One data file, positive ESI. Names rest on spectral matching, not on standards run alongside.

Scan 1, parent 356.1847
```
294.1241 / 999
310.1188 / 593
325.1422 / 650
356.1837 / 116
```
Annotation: [M+H]+ of Glaucine (C21H25NO4); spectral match. COc1cc2c(cc1OC)-c1c(OC)c(OC)cc3c1C(C2)N(C)CC3. RT = 4.6 min.
Fragment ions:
294.1241 = C19H18O3+•
310.1188 = C19H18O4+•
325.1422 = C20H21O4+ loss of CH5N
356.1837 = C21H26NO4+ (precursor)

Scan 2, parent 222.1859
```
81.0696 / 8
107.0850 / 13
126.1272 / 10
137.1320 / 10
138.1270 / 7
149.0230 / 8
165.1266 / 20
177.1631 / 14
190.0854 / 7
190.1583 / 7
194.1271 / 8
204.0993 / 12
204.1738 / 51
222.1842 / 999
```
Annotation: Composition C14H24NO+; not identified further. RT = 4.7 min.
Fragment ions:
81.0696 = C6H9+
107.0850 = C8H11+
126.1272 = C8H16N+ loss of C6H8O
137.1320 = C10H17+ loss of C4H7NO
138.1270 = C9H16N+ loss of C5H8O
165.1266 = C11H17O+ loss of C3H7N
177.1631 = C13H21+ loss of CH3NO
190.1583 = C13H20N+ loss of CH4O
204.1738 = C14H22N+ loss of H2O
222.1842 = C14H24NO+ (precursor)

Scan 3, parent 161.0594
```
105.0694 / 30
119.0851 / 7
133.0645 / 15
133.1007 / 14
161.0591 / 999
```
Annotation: Composition C10H9O2+; not identified further. RT = 4.7 min.
Fragment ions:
105.0694 = C8H9+ loss of C2O2
133.0645 = C9H9O+ loss of CO
161.0591 = C10H9O2+ (precursor)

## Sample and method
Source given for the study: environmental samples
Mass spectrometer: LTQ Orbitrap Elite
Method: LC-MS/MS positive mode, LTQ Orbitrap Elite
Site: Imperial Beach
Material: aerosol
Setting: coastal air
Latitude and longitude as deposited: 32.58 N, 117.13 W
Data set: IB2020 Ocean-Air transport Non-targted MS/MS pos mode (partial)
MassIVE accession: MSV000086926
